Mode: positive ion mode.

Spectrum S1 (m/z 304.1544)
strong (>30%): 287.1276 [C17H19O4+] 269.1172 [C17H17O3+] 241.1224 [C16H17O2+] 223.1120 [C16H15O+] 147.0441 [C9H7O2+]
medium (5-30%): 304.1540 [precursor] 251.1067 [C17H15O2+] 208.0883 197.1325 [C15H17+] 149.0598 [C9H9O2+]
weak (<5%): 225.1276 [C16H17O+] 207.1169 197.0962 [C14H13O+] 195.1169 [C15H15+] 173.0598 [C11H9O2+] 161.0598
Which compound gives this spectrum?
Likely formula C17H18O4 ([M+NH4]+, ion C17H22NO4+). It comes off at 457 s.

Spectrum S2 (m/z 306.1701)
strong (>30%): 289.1434 [C17H21O4+] 243.1381 [C16H19O2+]
medium (5-30%): 271.1329 [C17H19O3+] 225.1277 [C16H17O+] 207.1171 [C16H15+] 197.1326 [C15H17+] 151.0755 [C9H11O2+] 147.0442 [C9H7O2+] 121.0648 [C8H9O+] 107.0856 [C8H11+] 105.0700 [C8H9+] 93.0700 [C7H9+]
weak (<5%): 199.1483 197.0962 155.0856 149.0598 143.0857 133.0649 123.0805 81.0701 [C6H9+]
Annotation?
Likely formula C17H20O4 ([M+NH4]+, ion C17H24NO4+). It comes off at 461 s.

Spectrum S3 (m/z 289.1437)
strong (>30%): 289.1441 [precursor] 243.1383 [C16H19O2+] 225.1280 [C16H17O+] 207.1173 [C16H15+] 197.1328 [C15H17+] 151.0757 [C9H11O2+] 105.0701 [C8H9+] 93.0701 [C7H9+]
medium (5-30%): 271.1696 271.1337 [C17H19O3+] 246.9788 229.1590 215.1435 [C15H19O+] 211.1489 [C16H19+] 199.1483 [C15H19+] 197.0963 [C14H13O+] 169.1013 [C13H13+] 157.1014 [C12H13+] 155.0857 [C12H11+] 149.0600 [C9H9O2+] 147.0443 [C9H7O2+] 143.0858 [C11H11+] 123.0807 [C8H11O+] 121.0650 [C8H9O+] 119.0493 [C8H7O+] 107.0857 [C8H11+] 95.0857 [C7H11+] 81.0702 [C6H9+]
Which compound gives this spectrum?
Ion formula C17H21O4+; adduct and structure open. It comes off at 464 s.

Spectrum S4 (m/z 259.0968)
strong (>30%): 199.0750 [C13H11O2+] 181.0644 [C13H9O+] 171.0802 [C12H11O+]
medium (5-30%): 259.0960 [precursor] 185.0594 [C12H9O2+] 157.0647 [C11H9O+] 153.0697 147.0439 145.0646 [C10H9O+] 143.0854 [C11H11+] 128.0618 107.0490
weak (<5%): 227.0700 [C14H11O3+] 209.0591 169.0647 [C12H9O+] 152.0617 129.0697 [C10H9+]
Which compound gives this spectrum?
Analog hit: Plumericin | CC=C1C(=O)OC23C=CC4C(C(=O)OC)=COC(OC12)C43 | [M+H-H2O]+ | delta -13.9793 | +H2 -O. Ion formula C15H15O4+. The formula is firmer than the structure. It comes off at 465 s.

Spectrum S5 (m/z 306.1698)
strong (>30%): 289.1434 [C17H21O4+] 271.1330 [C17H19O3+] 243.1381 [C16H19O2+] 225.1277 [C16H17O+] 151.0755 [C9H11O2+] 93.0700 [C7H9+]
medium (5-30%): 306.1699 [precursor] 207.1171 [C16H15+] 199.1483 [C15H19+] 197.1326 [C15H17+] 155.0857 [C12H11+] 149.0598 [C9H9O2+] 147.0442 [C9H7O2+] 143.0857 [C11H11+] 123.0805 [C8H11O+] 121.0649 [C8H9O+] 107.0856 [C8H11+] 105.0700 [C8H9+] 81.0701 [C6H9+]
weak (<5%): 215.1434 197.0963 [C14H13O+] 175.0756 157.1015 147.0806 133.0649 [C9H9O+] 91.0542
What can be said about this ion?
Likely formula C17H20O4 ([M+NH4]+, ion C17H24NO4+). It comes off at 467 s.

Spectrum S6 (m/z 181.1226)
strong (>30%): 181.1224 [precursor]
medium (5-30%): 163.1119 [C11H15O+] 145.1013 [C11H13+] 135.1169 [C10H15+] 121.1012 [C9H13+] 107.0856 [C8H11+] 95.0856 [C7H11+]
weak (<5%): 153.1275 [C10H17O+] 139.0754 [C8H11O2+] 137.1326 [C10H17+] 125.0598 [C7H9O2+] 123.0805 [C8H11O+] 121.0649 [C8H9O+] 119.0855 [C9H11+] 109.1012 [C8H13+] 105.0699 [C8H9+] 97.0648 [C6H9O+] 93.0699 [C7H9+] 91.0543 [C7H7+] 81.0701 [C6H9+] 79.0544 [C6H7+]
What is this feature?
Neutral formula C11H16O2 ([M+H]+); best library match Dihydroactinidiolide, SMILES C12(C)CCCC(C)(C)C1=CC(=O)O2. A positional isomer or stereoisomer could give the same spectrum. Class: Organoheterocyclic compounds / Benzofurans. It comes off at 469 s.

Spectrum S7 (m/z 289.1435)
strong (>30%): 289.1437 [precursor] 271.1331 [C17H19O3+] 243.1383 [C16H19O2+] 225.1278 [C16H17O+] 207.1173 [C16H15+] 197.1327 [C15H17+] 151.0756 [C9H11O2+] 149.0600 [C9H9O2+] 107.0857 [C8H11+] 105.0700 [C8H9+] 93.0700 [C7H9+]
medium (5-30%): 215.1434 [C15H19O+] 199.1484 [C15H19+] 197.0966 [C14H13O+] 175.0757 [C11H11O2+] 157.1015 [C12H13+] 155.0857 [C12H11+] 147.0807 [C10H11O+] 147.0443 [C9H7O2+] 143.0857 [C11H11+] 133.0650 [C9H9O+] 123.0805 [C8H11O+] 121.0650 [C8H9O+] 119.0492 [C8H7O+] 95.0857 [C7H11+] 91.0543 [C7H7+] 81.0701 [C6H9+] 79.0545 [C6H7+]
Which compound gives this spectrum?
Ion formula C17H21O4+; adduct and structure open. It comes off at 470 s.

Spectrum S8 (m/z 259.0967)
strong (>30%): 259.0964 [precursor] 199.0755 [C13H11O2+] 181.0647 [C13H9O+] 171.0806 [C12H11O+]
medium (5-30%): 227.0706 [C14H11O3+] 185.0598 [C12H9O2+] 157.0649 [C11H9O+] 153.0700 147.0441 145.0648 [C10H9O+] 143.0857 [C11H11+] 128.0621 107.0492
weak (<5%): 209.0594 195.1018 169.0650 [C12H9O+] 152.0620 129.0699 [C10H9+]
What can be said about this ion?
Level 3: related to the [M+H-H2O]+ ion of Plumericin, CC=C1C(=O)OC23C=CC4C(C(=O)OC)=COC(OC12)C43, with +H2 -O (-13.9793 Da). Ion formula C15H15O4+. Treat the relationship as a lead only. It comes off at 472 s.

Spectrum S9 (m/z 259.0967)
strong (>30%): 259.0966 [precursor] 199.0755 [C13H11O2+] 181.0648 [C13H9O+] 171.0806 [C12H11O+]
medium (5-30%): 227.0707 [C14H11O3+] 195.1019 185.0600 [C12H9O2+] 157.0651 [C11H9O+] 153.0700 [C12H9+] 147.0442 [C9H7O2+] 145.0649 [C10H9O+] 143.0857 [C11H11+] 128.0621 107.0492 [C7H7O+]
weak (<5%): 227.1747 209.0602 189.0908 177.0911 169.0649 167.1072 152.0621 149.0964 129.0699 129.0184 125.0961
Best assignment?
Ion formula C15H15O4+; adduct and structure open. It comes off at 478 s.

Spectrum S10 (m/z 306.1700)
strong (>30%): 289.1434 [C17H21O4+] 271.1330 [C17H19O3+] 243.1386 [C16H19O2+] 225.1285 [C16H17O+] 151.0756 [C9H11O2+] 93.0700 [C7H9+]
medium (5-30%): 306.1739 [precursor] 274.0710 246.0773 232.0606 215.1432 [C15H19O+] 209.1532 [C13H21O2+] 207.1175 [C16H15+] 199.1483 [C15H19+] 197.1329 [C15H17+] 175.0758 [C11H11O2+] 157.1015 [C12H13+] 153.0914 [C9H13O2+] 149.0599 [C9H9O2+] 147.0442 [C9H7O2+] 143.0857 [C11H11+] 121.0649 [C8H9O+] 119.0493 [C8H7O+] 107.0857 [C8H11+] 105.0700 [C8H9+] 95.0856 [C7H11+] 91.0543 [C7H7+] 81.0701 [C6H9+]
Identity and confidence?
Likely formula C17H20O4 ([M+NH4]+, ion C17H24NO4+). It comes off at 479 s.

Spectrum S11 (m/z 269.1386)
strong (>30%): 237.1122 [C13H17O4+] 223.1146 219.1382 219.1023 [C13H15O3+] 209.1153 195.1017 [C11H15O3+] 191.1070 [C12H15O2+] 187.0756 [C12H11O2+] 177.0913 [C11H13O2+] 163.0756 [C10H11O2+] 159.0807 [C11H11O+] 147.0443 [C9H7O2+] 135.0805 [C9H11O+] 131.0858 [C10H11+] 121.0651 [C8H9O+] 117.0700 [C9H9+] 107.0856 [C8H11+]
medium (5-30%): 205.1222 [C13H17O2+] 205.0860 [C12H13O3+] 191.1440 [C13H19O+] 159.1168 [C12H15+] 149.0961 [C10H13O+] 149.0600 [C9H9O2+] 145.1013 [C11H13+] 141.0701 [C11H9+] 121.1012 [C9H13+] 105.0699 [C8H9+] 93.0700 [C7H9+]
Identity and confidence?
Ion formula C14H21O5+; adduct and structure open. It comes off at 481 s.

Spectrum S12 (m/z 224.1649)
strong (>30%): 224.1649 [precursor] 206.1543 [C13H20NO+]
medium (5-30%): 164.1069 [C10H14NO+]
weak (<5%): 192.1095 192.0651 180.1386 178.1224 [C11H16NO+] 164.0710 163.0997 152.1071 [C9H14NO+] 150.0908 [C9H12NO+] 136.0754 124.0757 107.0857
Best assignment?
Likely formula C13H21NO2 ([M+H]+, ion C13H22NO2+). It comes off at 481 s.

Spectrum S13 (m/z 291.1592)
strong (>30%): 291.1591 [precursor] 245.1538 [C16H21O2+] 227.1434 [C16H19O+] 153.0912 [C9H13O2+] 151.0756 [C9H11O2+] 91.0585 90.0551
medium (5-30%): 273.1487 [C17H21O3+] 217.1590 [C15H21O+] 199.1484 [C15H19+] 179.0705 [C10H11O3+] 177.0913 [C11H13O2+] 174.0043 171.0806 [C12H11O+] 135.0805 [C9H11O+] 125.0963 [C8H13O+] 123.0806 [C8H11O+] 107.0856 [C8H11+] 105.0700 [C8H9+] 95.0856 [C7H11+] 93.0701 [C7H9+] 92.0618 81.0701 [C6H9+]
weak (<5%): 201.9994 199.1116 143.0858 109.1012 [C8H13+] 107.0491 [C7H7O+]
Annotation?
Ion formula C17H23O4+; adduct and structure open. It comes off at 482 s.

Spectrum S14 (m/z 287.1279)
strong (>30%): 223.1121 [C16H15O+] 147.0442 [C9H7O2+]
medium (5-30%): 287.1278 [precursor] 269.1172 [C17H17O3+] 241.1225 [C16H17O2+] 208.0885 149.0599 [C9H9O2+]
weak (<5%): 207.1172 195.1171 173.0599
What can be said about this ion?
Ion formula C17H19O4+; adduct and structure open. It comes off at 483 s.

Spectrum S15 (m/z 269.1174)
strong (>30%): 223.1122 [C16H15O+] 147.0442 [C9H7O2+]
medium (5-30%): 237.1481 237.1124 219.1384 208.0885 [C15H12O+•] 201.1278 195.1174 [C15H15+] 191.1430 191.1070 177.0912 [C11H13O2+] 173.0598 [C11H9O2+] 163.0755 [C10H11O2+] 159.1171 149.0599 [C9H9O2+] 95.0856 [C7H11+]
weak (<5%): 269.1158 [precursor] 251.1857 209.1176 195.1015 173.1330 159.0806 149.0961 [C10H13O+] 135.0805 [C9H11O+] 131.0858 107.0857 93.0701 [C7H9+] 81.0702
Annotation?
Ion formula C17H17O3+; adduct and structure open. It comes off at 485 s.

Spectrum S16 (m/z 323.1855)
strong (>30%): 273.1487 [C17H21O3+] 245.1538 [C16H21O2+]
medium (5-30%): 305.1748 [C18H25O4+] 291.1593 [C17H23O4+] 255.1382 [C17H19O2+] 231.1380 [C15H19O2+] 227.1433 [C16H19O+] 209.1329 [C16H17+] 199.1484 [C15H19+] 189.0912 [C12H13O2+] 185.1326 [C14H17+] 169.1012 [C13H13+] 157.1015 [C12H13+] 153.0912 [C9H13O2+] 151.0755 [C9H11O2+] 145.1013 [C11H13+] 143.0858 [C11H11+] 131.0857 [C10H11+] 119.0856 [C9H11+] 107.0857 [C8H11+] 105.0699 [C8H9+]
weak (<5%): 229.1587 [C16H21O+] 211.1485 [C16H19+] 183.1171 177.0912 [C11H13O2+] 173.0962 [C12H13O+] 155.0857 [C12H11+] 93.0700 [C7H9+]
What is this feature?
Likely formula C18H26O5 ([M+H]+, ion C18H27O5+). It comes off at 486 s.

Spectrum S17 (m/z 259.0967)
strong (>30%): 259.0965 [precursor] 199.0756 [C13H11O2+] 181.0648 [C13H9O+] 171.0807 [C12H11O+]
medium (5-30%): 227.0709 [C14H11O3+] 195.1018 185.0601 [C12H9O2+] 167.1069 163.0757 [C10H11O2+] 157.0650 [C11H9O+] 153.0701 [C12H9+] 147.0444 [C9H7O2+] 145.0650 [C10H9O+] 143.0857 [C11H11+] 128.0621 107.0493 [C7H7O+]
weak (<5%): 196.1418 185.1174 177.0912 [C11H13O2+] 169.0651 149.0962 135.0806 [C9H11O+] 129.0699 129.0184 [C5H5O4+] 121.1013 121.0649 [C8H9O+] 111.0441 107.0855
Annotation?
Ion formula C15H15O4+; adduct and structure open. It comes off at 487 s.

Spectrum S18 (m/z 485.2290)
strong (>30%): 453.2027 [C25H29N2O6+] 421.1763 [C24H25N2O5+] 410.1967 [C24H28NO5+] 231.1019 [C14H15O3+]
medium (5-30%): 485.2315 [precursor] 425.2089 [C24H29N2O5+] 393.1815 [C23H25N2O4+] 392.1862 [C24H26NO4+] 382.2016 [C23H28NO4+] 379.1654 [C22H23N2O4+] 378.1706 [C23H24NO4+] 350.1758 [C22H24NO3+] 336.1598 [C21H22NO3+] 323.1516 322.1437 [C20H20NO3+] 308.1646 [C20H22NO2+] 242.1178 [C15H16NO2+] 189.0912 [C12H13O2+]
weak (<5%): 442.2236 [C25H32NO6+] 332.1649 [C22H22NO2+] 328.1911 308.1283 203.1069 [C13H15O2+] 161.0960 120.0810 [C8H10N+] 107.0493 [C7H7O+] 96.0809 95.0857
Best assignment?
Ion formula C26H33N2O7+; adduct and structure open. It comes off at 488 s.

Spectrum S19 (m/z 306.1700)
strong (>30%): 289.1435 [C17H21O4+] 271.1330 [C17H19O3+] 243.1382 [C16H19O2+] 225.1280 [C16H17O+] 151.0756 [C9H11O2+] 93.0700 [C7H9+]
medium (5-30%): 306.1742 262.9487 215.1434 [C15H19O+] 207.1174 [C16H15+] 199.1486 [C15H19+] 197.1329 [C15H17+] 163.0755 [C10H11O2+] 149.0599 [C9H9O2+] 147.0442 [C9H7O2+] 143.0857 [C11H11+] 123.0805 [C8H11O+] 121.0649 [C8H9O+] 119.0493 [C8H7O+] 107.0855 [C8H11+] 105.0700 [C8H9+] 95.0857 [C7H11+] 81.0701 [C6H9+]
weak (<5%): 175.0756 [C11H11O2+] 157.1017 [C12H13+] 137.0603 [C8H9O2+] 133.0650 [C9H9O+] 91.0542 [C7H7+]
Best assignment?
Likely formula C17H20O4 ([M+NH4]+, ion C17H24NO4+). It comes off at 489 s.

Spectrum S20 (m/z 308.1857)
strong (>30%): 291.1593 [C17H23O4+] 245.1540 [C16H21O2+] 153.0913 [C9H13O2+]
medium (5-30%): 308.1866 [precursor] 276.1235 273.1489 [C17H21O3+] 227.1439 [C16H19O+] 217.1592 [C15H21O+] 199.1486 [C15H19+] 196.0972 [C10H14NO3+] 151.0757 [C9H11O2+] 93.0701 [C7H9+]
weak (<5%): 259.0969 229.1593 201.1644 [C15H21+] 189.1640 177.0918 174.0550 171.0808 168.1023 157.1011 157.0499 143.0859 136.0756 123.0805 107.0857 [C8H11+] 105.0701 [C8H9+] 81.0701
Annotation?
Likely formula C17H22O4 ([M+NH4]+, ion C17H26NO4+). It comes off at 491 s.

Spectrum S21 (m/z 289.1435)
strong (>30%): 243.1383 [C16H19O2+] 225.1279 [C16H17O+] 195.1018 [C11H15O3+] 151.0755 [C9H11O2+] 149.0599 [C9H9O2+] 147.0442 [C9H7O2+] 105.0700 [C8H9+] 93.0700 [C7H9+]
medium (5-30%): 289.1428 [precursor] 271.1330 [C17H19O3+] 215.1435 [C15H19O+] 207.1174 [C16H15+] 199.1483 [C15H19+] 197.1327 [C15H17+] 197.0963 [C14H13O+] 169.1012 [C13H13+] 157.1014 [C12H13+] 155.0857 [C12H11+] 143.0858 [C11H11+] 133.0649 [C9H9O+] 123.0806 [C8H11O+] 121.0649 [C8H9O+] 119.0856 [C9H11+] 119.0493 [C8H7O+] 107.0857 [C8H11+] 95.0856 [C7H11+] 91.0543 [C7H7+] 81.0701 [C6H9+]
Identity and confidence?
Ion formula C17H21O4+; adduct and structure open. It comes off at 493 s.

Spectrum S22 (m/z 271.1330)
strong (>30%): 213.0913 [C14H13O2+] 93.0700 [C7H9+]
medium (5-30%): 271.1293 225.1286 [C16H17O+] 211.0760 [C14H11O2+] 207.1179 [C16H15+] 207.1018 [C12H15O3+] 197.1328 [C15H17+] 189.0906 [C12H13O2+] 183.0807 [C13H11O+] 179.1069 [C11H15O2+] 171.0807 [C12H11O+] 169.0649 [C12H9O+] 161.0964 [C11H13O+] 151.0757 [C9H11O2+] 149.0600 [C9H9O2+] 147.0805 [C10H11O+] 147.0442 [C9H7O2+] 143.0859 [C11H11+] 133.1014 [C10H13+] 121.0649 [C8H9O+] 119.0856 [C9H11+] 107.0856 [C8H11+] 107.0493 [C7H7O+] 105.0700 [C8H9+] 95.0856 [C7H11+] 91.0543 [C7H7+] 81.0701 [C6H9+]
Best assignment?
Ion formula C17H19O3+; adduct and structure open. It comes off at 494 s.

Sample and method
Source given for the study: environmental samples
Mass spectrometer: Q Exactive
Material: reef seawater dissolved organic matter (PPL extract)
Extract: solid-phase extraction (PPL)
Setting: coral reef, Moorea
Study: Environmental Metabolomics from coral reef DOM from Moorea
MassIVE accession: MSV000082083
